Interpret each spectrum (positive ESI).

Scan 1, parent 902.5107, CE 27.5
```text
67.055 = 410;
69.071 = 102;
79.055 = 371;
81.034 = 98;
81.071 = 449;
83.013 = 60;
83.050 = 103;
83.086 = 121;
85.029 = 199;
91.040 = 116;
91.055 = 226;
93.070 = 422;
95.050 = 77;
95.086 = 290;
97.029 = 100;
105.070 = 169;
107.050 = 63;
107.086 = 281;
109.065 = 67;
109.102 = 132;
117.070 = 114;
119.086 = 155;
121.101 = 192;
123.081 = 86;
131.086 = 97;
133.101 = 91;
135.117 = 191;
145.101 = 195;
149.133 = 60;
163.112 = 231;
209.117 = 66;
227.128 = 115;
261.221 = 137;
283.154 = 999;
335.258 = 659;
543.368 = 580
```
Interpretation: Likely formula C45H72O17 ([M+NH4]+, ion C45H76NO17+). Estimated probability 0.94.
Peak formulas, by exact mass: m/z 543.368 C33H51O6+; m/z 335.258 C21H35O3+; m/z 283.154 C15H23O5+; m/z 261.221 C18H29O+; m/z 227.128 C12H19O4+; m/z 209.117 C12H17O3+; m/z 163.112 C11H15O+; m/z 149.133 C11H17+; m/z 145.101 C11H13+; m/z 135.117 C10H15+; m/z 133.101 C10H13+; m/z 131.086 C10H11+; m/z 123.081 C8H11O+; m/z 121.101 C9H13+; m/z 119.086 C9H11+; m/z 117.070 C9H9+; m/z 109.102 C8H13+; m/z 109.065 C7H9O+; m/z 107.086 C8H11+; m/z 107.050 C7H7O+; m/z 105.070 C8H9+; m/z 97.029 C5H5O2+; m/z 95.086 C7H11+; m/z 95.050 C6H7O+; m/z 93.070 C7H9+; m/z 91.055 C7H7+; m/z 91.040 C3H7O3+; m/z 85.029 C4H5O2+; m/z 83.086 C6H11+; m/z 83.050 C5H7O+; m/z 83.013 C4H3O2+; m/z 81.071 C6H9+; m/z 81.034 C5H5O+; m/z 79.055 C6H7+; m/z 69.071 C5H9+; m/z 67.055 C5H7+

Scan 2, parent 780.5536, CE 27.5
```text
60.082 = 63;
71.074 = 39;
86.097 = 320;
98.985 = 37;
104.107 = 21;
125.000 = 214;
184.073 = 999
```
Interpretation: Lipid: PC 36:5 (C44H78NO8P, [M+H]+). Only the total of carbons and double bonds is known.
Peak formulas, by exact mass: m/z 184.073 C5H15NO4P+; m/z 125.000 C2H6O4P+; m/z 86.097 C5H12N+; m/z 60.082 C3H10N+

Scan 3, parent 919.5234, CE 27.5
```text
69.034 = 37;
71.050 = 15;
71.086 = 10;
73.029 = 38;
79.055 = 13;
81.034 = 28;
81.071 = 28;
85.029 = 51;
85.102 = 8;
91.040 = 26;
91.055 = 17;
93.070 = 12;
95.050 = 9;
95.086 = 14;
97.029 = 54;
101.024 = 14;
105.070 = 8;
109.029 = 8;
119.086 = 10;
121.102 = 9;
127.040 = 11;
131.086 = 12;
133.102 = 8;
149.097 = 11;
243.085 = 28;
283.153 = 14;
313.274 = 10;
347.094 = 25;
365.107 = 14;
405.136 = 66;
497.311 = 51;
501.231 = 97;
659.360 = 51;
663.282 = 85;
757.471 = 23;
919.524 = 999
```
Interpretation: Likely formula C44H80O18 ([M+Na]+, ion C44H80NaO18+). Class: Saccharolipids. Estimated probability 0.93.
Peak formulas, by exact mass: m/z 919.524 C44H80NaO18+ precursor; m/z 757.471 C38H70NaO13+ (loss of C6H10O5); m/z 501.231 C22H38NaO11+; m/z 313.274 C19H37O3+; m/z 243.085 C9H16NaO6+; m/z 149.097 C10H13O+; m/z 133.102 C10H13+; m/z 131.086 C10H11+; m/z 127.040 C6H7O3+; m/z 121.102 C9H13+; m/z 119.086 C9H11+; m/z 109.029 C6H5O2+; m/z 105.070 C8H9+; m/z 101.024 C4H5O3+; m/z 97.029 C5H5O2+; m/z 95.086 C7H11+; m/z 95.050 C6H7O+; m/z 93.070 C7H9+; m/z 91.055 C7H7+; m/z 91.040 C3H7O3+; m/z 85.102 C6H13+; m/z 85.029 C4H5O2+; m/z 81.071 C6H9+; m/z 81.034 C5H5O+; m/z 79.055 C6H7+; m/z 73.029 C3H5O2+; m/z 71.086 C5H11+; m/z 71.050 C4H7O+; m/z 69.034 C4H5O+

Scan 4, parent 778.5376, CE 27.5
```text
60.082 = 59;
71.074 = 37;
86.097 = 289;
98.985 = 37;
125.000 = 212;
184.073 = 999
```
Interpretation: [M+H]+ of PC 36:6, C44H76NO8P (rule-based lipid annotation). Only the total of carbons and double bonds is known.
Peak formulas, by exact mass: m/z 184.073 C5H15NO4P+; m/z 125.000 C2H6O4P+; m/z 86.097 C5H12N+; m/z 60.082 C3H10N+

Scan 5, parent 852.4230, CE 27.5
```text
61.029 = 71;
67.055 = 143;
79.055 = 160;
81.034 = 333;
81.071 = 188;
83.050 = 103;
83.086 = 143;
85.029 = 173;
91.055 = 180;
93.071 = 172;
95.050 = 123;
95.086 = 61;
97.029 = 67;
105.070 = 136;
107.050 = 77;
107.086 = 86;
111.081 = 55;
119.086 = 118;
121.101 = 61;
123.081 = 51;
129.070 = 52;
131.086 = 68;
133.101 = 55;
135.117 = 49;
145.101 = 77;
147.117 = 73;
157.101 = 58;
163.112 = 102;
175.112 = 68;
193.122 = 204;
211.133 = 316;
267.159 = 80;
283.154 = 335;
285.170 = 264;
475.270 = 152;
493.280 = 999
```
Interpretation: Likely formula C39H62O19 ([M+NH4]+, ion C39H66NO19+). Estimated probability 0.94.
Peak formulas, by exact mass: m/z 493.280 C27H41O8+; m/z 475.270 C27H39O7+; m/z 285.170 C15H25O5+; m/z 283.154 C15H23O5+; m/z 267.159 C15H23O4+; m/z 211.133 C12H19O3+; m/z 193.122 C12H17O2+; m/z 175.112 C12H15O+; m/z 163.112 C11H15O+; m/z 157.101 C12H13+; m/z 147.117 C11H15+; m/z 145.101 C11H13+; m/z 135.117 C10H15+; m/z 133.101 C10H13+; m/z 131.086 C10H11+; m/z 129.070 C10H9+; m/z 123.081 C8H11O+; m/z 121.101 C9H13+; m/z 119.086 C9H11+; m/z 111.081 C7H11O+; m/z 107.086 C8H11+; m/z 107.050 C7H7O+; m/z 105.070 C8H9+; m/z 97.029 C5H5O2+; m/z 95.086 C7H11+; m/z 95.050 C6H7O+; m/z 93.071 C7H9+; m/z 91.055 C7H7+; m/z 85.029 C4H5O2+; m/z 83.086 C6H11+; m/z 83.050 C5H7O+; m/z 81.071 C6H9+; m/z 81.034 C5H5O+; m/z 79.055 C6H7+; m/z 67.055 C5H7+; m/z 61.029 C2H5O2+

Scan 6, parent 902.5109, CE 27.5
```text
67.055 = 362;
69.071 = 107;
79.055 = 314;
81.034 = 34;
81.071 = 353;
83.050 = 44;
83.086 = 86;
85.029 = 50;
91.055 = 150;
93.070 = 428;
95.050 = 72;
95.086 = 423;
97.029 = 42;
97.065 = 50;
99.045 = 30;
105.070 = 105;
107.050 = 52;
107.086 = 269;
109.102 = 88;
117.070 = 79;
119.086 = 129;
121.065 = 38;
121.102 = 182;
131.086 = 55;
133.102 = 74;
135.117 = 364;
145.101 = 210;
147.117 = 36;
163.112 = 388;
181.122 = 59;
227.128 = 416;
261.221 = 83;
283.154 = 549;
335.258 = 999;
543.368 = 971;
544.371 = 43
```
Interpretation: Likely formula C45H72O17 ([M+NH4]+, ion C45H76NO17+). Estimated probability 0.94.
Peak formulas, by exact mass: m/z 543.368 C33H51O6+; m/z 335.258 C21H35O3+; m/z 283.154 C15H23O5+; m/z 261.221 C18H29O+; m/z 227.128 C12H19O4+; m/z 181.122 C11H17O2+; m/z 163.112 C11H15O+; m/z 145.101 C11H13+; m/z 135.117 C10H15+; m/z 133.102 C10H13+; m/z 131.086 C10H11+; m/z 121.102 C9H13+; m/z 119.086 C9H11+; m/z 117.070 C9H9+; m/z 109.102 C8H13+; m/z 107.086 C8H11+; m/z 107.050 C7H7O+; m/z 105.070 C8H9+; m/z 97.065 C6H9O+; m/z 97.029 C5H5O2+; m/z 95.086 C7H11+; m/z 95.050 C6H7O+; m/z 93.070 C7H9+; m/z 91.055 C7H7+; m/z 85.029 C4H5O2+; m/z 83.086 C6H11+; m/z 83.050 C5H7O+; m/z 81.071 C6H9+; m/z 79.055 C6H7+; m/z 69.071 C5H9+; m/z 67.055 C5H7+

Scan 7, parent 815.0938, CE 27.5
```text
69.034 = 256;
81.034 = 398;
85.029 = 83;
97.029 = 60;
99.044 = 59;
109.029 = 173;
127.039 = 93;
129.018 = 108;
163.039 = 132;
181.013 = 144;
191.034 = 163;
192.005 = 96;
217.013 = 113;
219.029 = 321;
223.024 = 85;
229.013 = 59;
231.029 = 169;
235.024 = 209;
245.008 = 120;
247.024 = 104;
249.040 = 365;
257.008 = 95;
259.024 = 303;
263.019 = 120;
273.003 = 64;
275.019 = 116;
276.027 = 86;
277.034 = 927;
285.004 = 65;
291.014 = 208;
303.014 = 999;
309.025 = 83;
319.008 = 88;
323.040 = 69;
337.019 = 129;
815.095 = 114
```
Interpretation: Likely formula C35H26O23 ([M+H]+, ion C35H27O23+). Class: Tannins. Estimated probability 0.94.
Peak formulas, by exact mass: m/z 815.095 C35H27O23+ precursor; m/z 337.019 C14H9O10+; m/z 323.040 C14H11O9+; m/z 309.025 C13H9O9+; m/z 291.014 C13H7O8+; m/z 277.034 C13H9O7+; m/z 275.019 C13H7O7+; m/z 263.019 C12H7O7+; m/z 259.024 C13H7O6+; m/z 249.040 C12H9O6+; m/z 247.024 C12H7O6+; m/z 235.024 C11H7O6+; m/z 231.029 C12H7O5+; m/z 223.024 C10H7O6+; m/z 219.029 C11H7O5+; m/z 191.034 C10H7O4+; m/z 181.013 C8H5O5+; m/z 163.039 C9H7O3+; m/z 129.018 C5H5O4+; m/z 127.039 C6H7O3+; m/z 109.029 C6H5O2+; m/z 99.044 C5H7O2+; m/z 97.029 C5H5O2+; m/z 85.029 C4H5O2+; m/z 81.034 C5H5O+; m/z 69.034 C4H5O+

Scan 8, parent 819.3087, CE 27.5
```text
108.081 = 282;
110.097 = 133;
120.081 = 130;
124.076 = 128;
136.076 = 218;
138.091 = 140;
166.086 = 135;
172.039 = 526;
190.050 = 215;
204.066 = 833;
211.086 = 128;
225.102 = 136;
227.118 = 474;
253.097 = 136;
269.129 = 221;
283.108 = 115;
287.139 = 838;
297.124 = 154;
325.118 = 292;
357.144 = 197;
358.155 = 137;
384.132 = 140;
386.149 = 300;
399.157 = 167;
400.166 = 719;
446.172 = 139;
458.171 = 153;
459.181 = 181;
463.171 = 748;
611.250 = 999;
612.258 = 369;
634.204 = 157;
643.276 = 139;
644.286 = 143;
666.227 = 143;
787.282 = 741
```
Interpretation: Likely formula C41H46N4O14 ([M+H]+, ion C41H47N4O14+). Class: Tetrapyrroles and derivatives. Estimated probability 0.99.
Peak formulas, by exact mass: m/z 787.282 C40H43N4O13+ (loss of CH4O); m/z 644.286 C37H42NO9+ (loss of C4H5N3O5); m/z 634.204 C32H32N3O11+ (loss of C9H15NO3); m/z 463.171 C22H27N2O9+; m/z 459.181 C28H27O6+; m/z 458.171 C26H24N3O5+; m/z 446.172 C25H24N3O5+; m/z 400.166 C24H22N3O3+; m/z 399.157 C24H21N3O3+•; m/z 384.132 C20H20N2O6+•; m/z 357.144 C19H21N2O5+; m/z 325.118 C18H17N2O4+; m/z 297.124 C17H17N2O3+; m/z 287.139 C16H19N2O3+; m/z 283.108 C16H15N2O3+; m/z 269.129 C16H17N2O2+; m/z 253.097 C15H13N2O2+; m/z 227.118 C14H15N2O+; m/z 225.102 C14H13N2O+; m/z 204.066 C11H10NO3+; m/z 190.050 C10H8NO3+; m/z 172.039 C10H6NO2+; m/z 166.086 C9H12NO2+; m/z 138.091 C8H12NO+; m/z 136.076 C8H10NO+; m/z 124.076 C7H10NO+; m/z 120.081 C8H10N+; m/z 110.097 C7H12N+; m/z 108.081 C7H10N+

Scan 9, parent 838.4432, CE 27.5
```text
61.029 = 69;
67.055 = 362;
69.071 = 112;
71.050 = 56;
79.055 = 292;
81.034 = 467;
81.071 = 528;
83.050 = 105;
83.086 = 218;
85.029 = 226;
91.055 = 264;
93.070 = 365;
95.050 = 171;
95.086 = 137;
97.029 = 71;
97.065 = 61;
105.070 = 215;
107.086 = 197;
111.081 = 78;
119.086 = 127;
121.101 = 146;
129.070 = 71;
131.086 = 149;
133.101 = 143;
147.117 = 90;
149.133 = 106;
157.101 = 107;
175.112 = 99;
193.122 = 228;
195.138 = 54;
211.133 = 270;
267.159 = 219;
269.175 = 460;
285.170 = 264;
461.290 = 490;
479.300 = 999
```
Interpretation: Likely formula C39H64O18 ([M+NH4]+, ion C39H68NO18+). Estimated probability 0.93.
Peak formulas, by exact mass: m/z 479.300 C27H43O7+; m/z 461.290 C27H41O6+; m/z 285.170 C15H25O5+; m/z 269.175 C15H25O4+; m/z 267.159 C15H23O4+; m/z 211.133 C12H19O3+; m/z 195.138 C12H19O2+; m/z 193.122 C12H17O2+; m/z 175.112 C12H15O+; m/z 157.101 C12H13+; m/z 149.133 C11H17+; m/z 147.117 C11H15+; m/z 133.101 C10H13+; m/z 131.086 C10H11+; m/z 129.070 C10H9+; m/z 121.101 C9H13+; m/z 119.086 C9H11+; m/z 111.081 C7H11O+; m/z 107.086 C8H11+; m/z 105.070 C8H9+; m/z 97.065 C6H9O+; m/z 97.029 C5H5O2+; m/z 95.086 C7H11+; m/z 95.050 C6H7O+; m/z 93.070 C7H9+; m/z 91.055 C7H7+; m/z 85.029 C4H5O2+; m/z 83.086 C6H11+; m/z 83.050 C5H7O+; m/z 81.071 C6H9+; m/z 81.034 C5H5O+; m/z 79.055 C6H7+; m/z 71.050 C4H7O+; m/z 69.071 C5H9+; m/z 67.055 C5H7+; m/z 61.029 C2H5O2+

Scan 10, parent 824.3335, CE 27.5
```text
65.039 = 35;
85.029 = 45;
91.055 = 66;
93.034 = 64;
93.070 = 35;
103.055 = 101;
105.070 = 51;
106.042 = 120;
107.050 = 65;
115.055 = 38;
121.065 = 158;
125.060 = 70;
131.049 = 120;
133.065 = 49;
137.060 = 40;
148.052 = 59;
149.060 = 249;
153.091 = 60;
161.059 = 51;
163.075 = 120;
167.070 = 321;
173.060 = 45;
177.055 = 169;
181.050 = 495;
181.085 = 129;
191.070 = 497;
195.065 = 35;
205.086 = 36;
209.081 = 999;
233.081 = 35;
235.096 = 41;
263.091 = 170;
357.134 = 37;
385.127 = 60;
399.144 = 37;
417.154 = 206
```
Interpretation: Likely formula C39H50O18 ([M+NH4]+, ion C39H54NO18+). Estimated probability 0.99.
Peak formulas, by exact mass: m/z 417.154 C22H25O8+; m/z 263.091 C14H15O5+; m/z 209.081 C11H13O4+; m/z 191.070 C11H11O3+; m/z 181.050 C9H9O4+; m/z 177.055 C10H9O3+; m/z 173.060 C11H9O2+; m/z 167.070 C9H11O3+; m/z 163.075 C10H11O2+; m/z 161.059 C10H9O2+; m/z 153.091 C9H13O2+; m/z 149.060 C9H9O2+; m/z 137.060 C8H9O2+; m/z 133.065 C9H9O+; m/z 131.049 C9H7O+; m/z 125.060 C7H9O2+; m/z 121.065 C8H9O+; m/z 107.050 C7H7O+; m/z 106.042 C7H6O+•; m/z 105.070 C8H9+; m/z 103.055 C8H7+; m/z 93.034 C6H5O+; m/z 91.055 C7H7+; m/z 85.029 C4H5O2+

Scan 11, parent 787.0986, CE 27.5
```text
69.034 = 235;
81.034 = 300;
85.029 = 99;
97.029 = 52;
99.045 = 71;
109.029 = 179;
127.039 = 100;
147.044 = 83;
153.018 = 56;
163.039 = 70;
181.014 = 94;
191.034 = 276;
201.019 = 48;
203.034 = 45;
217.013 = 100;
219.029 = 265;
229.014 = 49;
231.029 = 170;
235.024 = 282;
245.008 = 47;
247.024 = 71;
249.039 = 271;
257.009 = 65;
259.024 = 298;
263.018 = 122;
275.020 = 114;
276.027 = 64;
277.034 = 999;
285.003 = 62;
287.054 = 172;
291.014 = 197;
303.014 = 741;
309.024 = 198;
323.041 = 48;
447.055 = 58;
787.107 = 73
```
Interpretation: Likely formula C34H26O22 ([M+H]+, ion C34H27O22+). Estimated probability 0.92.
Peak formulas, by exact mass: m/z 787.107 C34H27O22+ precursor; m/z 323.041 C14H11O9+; m/z 291.014 C13H7O8+; m/z 277.034 C13H9O7+; m/z 275.020 C13H7O7+; m/z 263.018 C12H7O7+; m/z 259.024 C13H7O6+; m/z 249.039 C12H9O6+; m/z 247.024 C12H7O6+; m/z 235.024 C11H7O6+; m/z 231.029 C12H7O5+; m/z 219.029 C11H7O5+; m/z 203.034 C11H7O4+; m/z 191.034 C10H7O4+; m/z 181.014 C8H5O5+; m/z 163.039 C9H7O3+; m/z 153.018 C7H5O4+; m/z 147.044 C9H7O2+; m/z 127.039 C6H7O3+; m/z 109.029 C6H5O2+; m/z 99.045 C5H7O2+; m/z 97.029 C5H5O2+; m/z 85.029 C4H5O2+; m/z 81.034 C5H5O+; m/z 69.034 C4H5O+
Possible structures for C34H26O22 [M+H]+ (probability): 0.10 Tellimagrandin I, O=CC(OC(=O)c1cc(O)c(O)c(O)c1)C(OC(=O)c1cc(O)c(O)c(O)c1)C1OC(=O)c2cc(O)c(O)c(O)c2-c2c(cc(O)c(O)c2O)C(=O)OCC1O; 0.03 O=C(Oc1c(O)cc(C(=O)OC2OC3COC(=O)c4cc(O)c(O)c(O)c4-c4c(cc(O)c(O)c4O)C(=O)OC(C3O)C2O)cc1O)c1cc(O)c(O)c(O)c1; 0.87 other

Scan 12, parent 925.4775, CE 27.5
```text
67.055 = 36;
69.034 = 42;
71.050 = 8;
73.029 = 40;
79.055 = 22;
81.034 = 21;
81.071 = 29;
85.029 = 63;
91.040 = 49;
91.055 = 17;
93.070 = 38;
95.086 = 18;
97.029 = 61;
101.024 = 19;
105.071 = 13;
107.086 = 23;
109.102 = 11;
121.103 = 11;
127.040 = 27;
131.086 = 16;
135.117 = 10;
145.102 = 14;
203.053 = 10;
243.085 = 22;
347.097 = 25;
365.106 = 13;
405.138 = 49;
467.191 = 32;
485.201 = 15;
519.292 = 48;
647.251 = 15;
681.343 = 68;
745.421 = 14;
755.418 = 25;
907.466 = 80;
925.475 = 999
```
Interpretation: Likely formula C45H74O18 ([M+Na]+, ion C45H74NaO18+). Estimated probability 0.90.
Peak formulas, by exact mass: m/z 925.475 C45H74NaO18+ precursor; m/z 907.466 C45H72NaO17+ (loss of H2O); m/z 755.418 C37H64NaO14+ (loss of C8H10O4); m/z 745.421 C32H66NaO17+ (loss of C13H8O); m/z 519.292 C27H44NaO8+; m/z 485.201 C21H34NaO11+; m/z 405.138 C15H26NaO11+; m/z 365.106 C12H22NaO11+; m/z 347.097 C14H19O10+; m/z 243.085 C9H16NaO6+; m/z 203.053 C6H12NaO6+; m/z 145.102 C11H13+; m/z 135.117 C10H15+; m/z 131.086 C10H11+; m/z 127.040 C6H7O3+; m/z 109.102 C8H13+; m/z 107.086 C8H11+; m/z 105.071 C8H9+; m/z 101.024 C4H5O3+; m/z 97.029 C5H5O2+; m/z 95.086 C7H11+; m/z 93.070 C7H9+; m/z 91.055 C7H7+; m/z 91.040 C3H7O3+; m/z 85.029 C4H5O2+; m/z 81.071 C6H9+; m/z 81.034 C5H5O+; m/z 79.055 C6H7+; m/z 73.029 C3H5O2+; m/z 71.050 C4H7O+; m/z 69.034 C4H5O+; m/z 67.055 C5H7+

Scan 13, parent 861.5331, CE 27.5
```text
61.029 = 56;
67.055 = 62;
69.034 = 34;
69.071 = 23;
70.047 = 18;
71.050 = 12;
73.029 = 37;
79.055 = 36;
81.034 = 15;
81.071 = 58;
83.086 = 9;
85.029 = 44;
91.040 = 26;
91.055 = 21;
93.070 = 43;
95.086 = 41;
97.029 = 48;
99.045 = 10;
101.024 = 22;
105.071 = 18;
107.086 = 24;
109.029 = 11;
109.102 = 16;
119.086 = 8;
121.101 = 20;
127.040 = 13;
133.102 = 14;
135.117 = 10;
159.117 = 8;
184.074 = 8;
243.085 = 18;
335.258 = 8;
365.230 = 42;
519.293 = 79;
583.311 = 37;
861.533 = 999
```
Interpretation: Likely formula C46H78O13 ([M+Na]+, ion C46H78NaO13+). Estimated probability 0.93.
Peak formulas, by exact mass: m/z 861.533 C46H78NaO13+ precursor; m/z 519.293 C27H44NaO8+; m/z 365.230 C19H34NaO5+; m/z 335.258 C21H35O3+; m/z 243.085 C9H16NaO6+; m/z 184.074 C9H12O4+•; m/z 159.117 C12H15+; m/z 135.117 C10H15+; m/z 133.102 C10H13+; m/z 127.040 C6H7O3+; m/z 121.101 C9H13+; m/z 119.086 C9H11+; m/z 109.102 C8H13+; m/z 109.029 C6H5O2+; m/z 107.086 C8H11+; m/z 105.071 C8H9+; m/z 101.024 C4H5O3+; m/z 99.045 C5H7O2+; m/z 97.029 C5H5O2+; m/z 95.086 C7H11+; m/z 93.070 C7H9+; m/z 91.055 C7H7+; m/z 91.040 C3H7O3+; m/z 85.029 C4H5O2+; m/z 83.086 C6H11+; m/z 81.071 C6H9+; m/z 81.034 C5H5O+; m/z 79.055 C6H7+; m/z 73.029 C3H5O2+; m/z 71.050 C4H7O+; m/z 69.071 C5H9+; m/z 69.034 C4H5O+; m/z 67.055 C5H7+; m/z 61.029 C2H5O2+

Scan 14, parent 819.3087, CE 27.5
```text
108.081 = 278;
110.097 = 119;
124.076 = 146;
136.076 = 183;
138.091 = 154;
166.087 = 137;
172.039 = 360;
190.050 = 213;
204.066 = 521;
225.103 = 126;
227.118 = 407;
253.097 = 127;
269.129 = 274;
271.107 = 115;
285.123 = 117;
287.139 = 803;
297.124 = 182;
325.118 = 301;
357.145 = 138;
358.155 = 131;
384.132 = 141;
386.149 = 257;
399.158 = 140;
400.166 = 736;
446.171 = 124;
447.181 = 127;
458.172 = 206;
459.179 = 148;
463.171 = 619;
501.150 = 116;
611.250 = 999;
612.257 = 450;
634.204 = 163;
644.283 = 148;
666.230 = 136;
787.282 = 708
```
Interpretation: Likely formula C41H46N4O14 ([M+H]+, ion C41H47N4O14+). Class: Tetrapyrroles and derivatives. Estimated probability 0.99.
Peak formulas, by exact mass: m/z 787.282 C40H43N4O13+ (loss of CH4O); m/z 666.230 C33H36N3O12+ (loss of C8H11NO2); m/z 644.283 C32H42N3O11+ (loss of C9H5NO3); m/z 634.204 C32H32N3O11+ (loss of C9H15NO3); m/z 612.257 C31H38N3O10+; m/z 501.150 C24H25N2O10+; m/z 463.171 C22H27N2O9+; m/z 459.179 C26H25N3O5+•; m/z 458.172 C26H24N3O5+; m/z 446.171 C25H24N3O5+; m/z 400.166 C24H22N3O3+; m/z 399.158 C24H21N3O3+•; m/z 386.149 C20H22N2O6+•; m/z 384.132 C20H20N2O6+•; m/z 357.145 C19H21N2O5+; m/z 325.118 C18H17N2O4+; m/z 297.124 C17H17N2O3+; m/z 287.139 C16H19N2O3+; m/z 285.123 C16H17N2O3+; m/z 271.107 C15H15N2O3+; m/z 269.129 C16H17N2O2+; m/z 253.097 C15H13N2O2+; m/z 227.118 C14H15N2O+; m/z 225.103 C14H13N2O+; m/z 204.066 C11H10NO3+; m/z 190.050 C10H8NO3+; m/z 172.039 C10H6NO2+; m/z 166.087 C9H12NO2+; m/z 138.091 C8H12NO+; m/z 136.076 C8H10NO+; m/z 124.076 C7H10NO+; m/z 110.097 C7H12N+; m/z 108.081 C7H10N+

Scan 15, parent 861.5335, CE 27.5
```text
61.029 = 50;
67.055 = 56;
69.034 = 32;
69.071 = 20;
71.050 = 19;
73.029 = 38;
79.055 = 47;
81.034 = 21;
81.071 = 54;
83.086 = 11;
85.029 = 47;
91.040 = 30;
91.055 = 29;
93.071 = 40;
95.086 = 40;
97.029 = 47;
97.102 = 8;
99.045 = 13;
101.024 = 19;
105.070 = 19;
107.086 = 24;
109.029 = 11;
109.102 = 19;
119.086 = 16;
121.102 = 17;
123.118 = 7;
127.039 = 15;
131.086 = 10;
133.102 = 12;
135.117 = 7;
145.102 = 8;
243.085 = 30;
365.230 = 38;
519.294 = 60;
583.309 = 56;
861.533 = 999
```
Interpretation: Likely formula C46H78O13 ([M+Na]+, ion C46H78NaO13+). Estimated probability 0.93.
Peak formulas, by exact mass: m/z 861.533 C46H78NaO13+ precursor; m/z 583.309 C28H48NaO11+; m/z 519.294 C27H44NaO8+; m/z 365.230 C19H34NaO5+; m/z 243.085 C9H16NaO6+; m/z 145.102 C11H13+; m/z 135.117 C10H15+; m/z 133.102 C10H13+; m/z 131.086 C10H11+; m/z 127.039 C6H7O3+; m/z 123.118 C9H15+; m/z 121.102 C9H13+; m/z 119.086 C9H11+; m/z 109.102 C8H13+; m/z 109.029 C6H5O2+; m/z 107.086 C8H11+; m/z 105.070 C8H9+; m/z 101.024 C4H5O3+; m/z 99.045 C5H7O2+; m/z 97.102 C7H13+; m/z 97.029 C5H5O2+; m/z 95.086 C7H11+; m/z 93.071 C7H9+; m/z 91.055 C7H7+; m/z 91.040 C3H7O3+; m/z 85.029 C4H5O2+; m/z 83.086 C6H11+; m/z 81.071 C6H9+; m/z 81.034 C5H5O+; m/z 79.055 C6H7+; m/z 73.029 C3H5O2+; m/z 71.050 C4H7O+; m/z 69.071 C5H9+; m/z 69.034 C4H5O+; m/z 67.055 C5H7+; m/z 61.029 C2H5O2+

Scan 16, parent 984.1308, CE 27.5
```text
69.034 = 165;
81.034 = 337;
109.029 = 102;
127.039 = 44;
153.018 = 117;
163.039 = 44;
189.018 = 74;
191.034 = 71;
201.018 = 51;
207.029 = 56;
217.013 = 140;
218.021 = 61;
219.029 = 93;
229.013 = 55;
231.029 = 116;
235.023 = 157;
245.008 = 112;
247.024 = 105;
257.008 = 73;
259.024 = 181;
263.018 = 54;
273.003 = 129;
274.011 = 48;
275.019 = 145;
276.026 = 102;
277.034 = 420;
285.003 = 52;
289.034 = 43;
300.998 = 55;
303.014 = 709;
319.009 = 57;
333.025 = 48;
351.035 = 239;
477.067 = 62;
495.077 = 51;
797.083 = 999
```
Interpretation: Ion formula C42H34NO27+; adduct and structure open. Estimated probability 0.98.
Peak formulas, by exact mass: m/z 797.083 C35H25O22+ (loss of C7H9NO5); m/z 495.077 C21H19O14+; m/z 477.067 C21H17O13+; m/z 351.035 C15H11O10+; m/z 333.025 C15H9O9+; m/z 289.034 C14H9O7+; m/z 277.034 C13H9O7+; m/z 276.026 C13H8O7+•; m/z 275.019 C13H7O7+; m/z 263.018 C12H7O7+; m/z 259.024 C13H7O6+; m/z 247.024 C12H7O6+; m/z 235.023 C11H7O6+; m/z 231.029 C12H7O5+; m/z 219.029 C11H7O5+; m/z 207.029 C10H7O5+; m/z 191.034 C10H7O4+; m/z 163.039 C9H7O3+; m/z 153.018 C7H5O4+; m/z 127.039 C6H7O3+; m/z 109.029 C6H5O2+; m/z 81.034 C5H5O+; m/z 69.034 C4H5O+
Possible structures for C42H30O27 [M+NH4]+ (probability): 0.07 COC(=O)C(=O)CC1C(=O)OC2C3COC(=O)c4cc(O)c(O)c(O)c4-c4c(cc(O)c(O)c4O)C(=O)OC2C(OC(=O)c2cc(O)c(O)c4c2C1C(=O)O4)C(OC(=O)c1cc(O)c(O)c(O)c1)O3; 0.04 COC(=O)C1(O)C(=O)C2=C3C(=O)OC(C2O)C(C2OC(=O)c4cc(O)c(O)c(O)c4-c4c(cc(O)c(O)c4O)C(=O)OCC2OC(=O)c2cc(O)c(O)c(O)c2)OC(=O)c2cc(O)c(O)c(O)c2C31; 0.89 other

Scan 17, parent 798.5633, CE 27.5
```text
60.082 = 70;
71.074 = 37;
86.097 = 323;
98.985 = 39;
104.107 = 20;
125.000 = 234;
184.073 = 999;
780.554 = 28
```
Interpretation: [M+H]+ of PC 36:4;O, C44H80NO9P. Estimated probability 0.95.
Peak formulas, by exact mass: m/z 184.073 C5H15NO4P+; m/z 125.000 C2H6O4P+; m/z 86.097 C5H12N+; m/z 60.082 C3H10N+

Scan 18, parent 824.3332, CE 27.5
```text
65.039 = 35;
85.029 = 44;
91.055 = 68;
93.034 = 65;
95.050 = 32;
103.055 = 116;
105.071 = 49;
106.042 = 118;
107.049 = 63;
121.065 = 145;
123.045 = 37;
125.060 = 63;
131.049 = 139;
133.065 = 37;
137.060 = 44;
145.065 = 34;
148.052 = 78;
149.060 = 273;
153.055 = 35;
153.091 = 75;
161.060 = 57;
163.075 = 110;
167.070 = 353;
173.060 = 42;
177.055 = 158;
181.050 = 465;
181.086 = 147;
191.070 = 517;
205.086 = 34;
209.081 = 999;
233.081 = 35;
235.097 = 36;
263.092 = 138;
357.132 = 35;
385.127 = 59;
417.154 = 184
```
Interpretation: Likely formula C39H50O18 ([M+NH4]+, ion C39H54NO18+). Estimated probability 0.95.
Peak formulas, by exact mass: m/z 417.154 C22H25O8+; m/z 263.092 C14H15O5+; m/z 209.081 C11H13O4+; m/z 191.070 C11H11O3+; m/z 181.086 C10H13O3+; m/z 181.050 C9H9O4+; m/z 177.055 C10H9O3+; m/z 173.060 C11H9O2+; m/z 167.070 C9H11O3+; m/z 163.075 C10H11O2+; m/z 161.060 C10H9O2+; m/z 153.091 C9H13O2+; m/z 149.060 C9H9O2+; m/z 137.060 C8H9O2+; m/z 131.049 C9H7O+; m/z 125.060 C7H9O2+; m/z 121.065 C8H9O+; m/z 107.049 C7H7O+; m/z 106.042 C7H6O+•; m/z 105.071 C8H9+; m/z 103.055 C8H7+; m/z 93.034 C6H5O+; m/z 91.055 C7H7+; m/z 85.029 C4H5O2+
Possible structures for C39H50O18 [M+NH4]+ (probability): 0.09 COc1cc(C2OCC3C(c4cc(OC)c(OC(CO)C(O)c5cc(OC)c(OC6OC(CO)C(O)C(O)C6O)c(OC)c5)c(OC)c4)OCC23)cc(OC)c1O; 0.07 COc1cc(C(O)C(CO)Oc2c(OC)cc(C3OCC4C(c5cc(OC)c(OC6OC(CO)C(O)C(O)C6O)c(OC)c5)OCC34)cc2OC)cc(OC)c1O; 0.84 other

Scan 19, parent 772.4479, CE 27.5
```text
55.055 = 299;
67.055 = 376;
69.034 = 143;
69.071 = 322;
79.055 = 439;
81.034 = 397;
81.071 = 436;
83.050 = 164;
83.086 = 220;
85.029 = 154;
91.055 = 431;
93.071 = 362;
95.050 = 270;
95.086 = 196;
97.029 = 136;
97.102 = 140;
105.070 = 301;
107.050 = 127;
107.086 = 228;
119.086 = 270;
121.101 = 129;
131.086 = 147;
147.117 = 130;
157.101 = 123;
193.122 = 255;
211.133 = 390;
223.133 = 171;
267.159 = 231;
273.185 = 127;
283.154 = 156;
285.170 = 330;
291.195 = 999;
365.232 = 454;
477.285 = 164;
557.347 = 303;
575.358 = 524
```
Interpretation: Likely formula C39H62O14 ([M+NH4]+, ion C39H66NO14+). Estimated probability 0.94.
Peak formulas, by exact mass: m/z 575.358 C33H51O8+ (loss of C6H15NO6); m/z 477.285 C27H41O7+; m/z 365.232 C21H33O5+; m/z 291.195 C18H27O3+; m/z 285.170 C15H25O5+; m/z 283.154 C15H23O5+; m/z 273.185 C18H25O2+; m/z 267.159 C15H23O4+; m/z 223.133 C13H19O3+; m/z 211.133 C12H19O3+; m/z 193.122 C12H17O2+; m/z 157.101 C12H13+; m/z 147.117 C11H15+; m/z 131.086 C10H11+; m/z 121.101 C9H13+; m/z 119.086 C9H11+; m/z 107.086 C8H11+; m/z 107.050 C7H7O+; m/z 105.070 C8H9+; m/z 97.102 C7H13+; m/z 97.029 C5H5O2+; m/z 95.086 C7H11+; m/z 95.050 C6H7O+; m/z 93.071 C7H9+; m/z 91.055 C7H7+; m/z 85.029 C4H5O2+; m/z 83.086 C6H11+; m/z 83.050 C5H7O+; m/z 81.071 C6H9+; m/z 81.034 C5H5O+; m/z 79.055 C6H7+; m/z 69.071 C5H9+; m/z 69.034 C4H5O+; m/z 67.055 C5H7+; m/z 55.055 C4H7+

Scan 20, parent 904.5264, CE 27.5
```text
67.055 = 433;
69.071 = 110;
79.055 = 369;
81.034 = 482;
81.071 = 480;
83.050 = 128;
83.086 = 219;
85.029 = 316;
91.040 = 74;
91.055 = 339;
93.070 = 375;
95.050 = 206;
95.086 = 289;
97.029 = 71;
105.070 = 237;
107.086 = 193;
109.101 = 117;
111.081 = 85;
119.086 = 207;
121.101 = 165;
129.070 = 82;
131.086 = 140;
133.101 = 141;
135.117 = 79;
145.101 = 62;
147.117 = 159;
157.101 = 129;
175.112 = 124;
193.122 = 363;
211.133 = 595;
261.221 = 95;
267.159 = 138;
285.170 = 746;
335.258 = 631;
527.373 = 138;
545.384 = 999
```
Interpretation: Likely formula C45H74O17 ([M+NH4]+, ion C45H78NO17+). Estimated probability 0.97.
Peak formulas, by exact mass: m/z 545.384 C33H53O6+; m/z 527.373 C33H51O5+; m/z 335.258 C21H35O3+; m/z 285.170 C15H25O5+; m/z 267.159 C15H23O4+; m/z 261.221 C18H29O+; m/z 211.133 C12H19O3+; m/z 193.122 C12H17O2+; m/z 175.112 C12H15O+; m/z 157.101 C12H13+; m/z 147.117 C11H15+; m/z 145.101 C11H13+; m/z 135.117 C10H15+; m/z 133.101 C10H13+; m/z 131.086 C10H11+; m/z 129.070 C10H9+; m/z 121.101 C9H13+; m/z 119.086 C9H11+; m/z 111.081 C7H11O+; m/z 109.101 C8H13+; m/z 107.086 C8H11+; m/z 105.070 C8H9+; m/z 97.029 C5H5O2+; m/z 95.086 C7H11+; m/z 95.050 C6H7O+; m/z 93.070 C7H9+; m/z 91.055 C7H7+; m/z 91.040 C3H7O3+; m/z 85.029 C4H5O2+; m/z 83.086 C6H11+; m/z 83.050 C5H7O+; m/z 81.071 C6H9+; m/z 81.034 C5H5O+; m/z 79.055 C6H7+; m/z 69.071 C5H9+; m/z 67.055 C5H7+

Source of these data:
Organism listed for the study: Punica granatum
Acquired on: Q Exactive
Title: Reference metabolome of Punica granatum, several tissues, redundant spectra removed
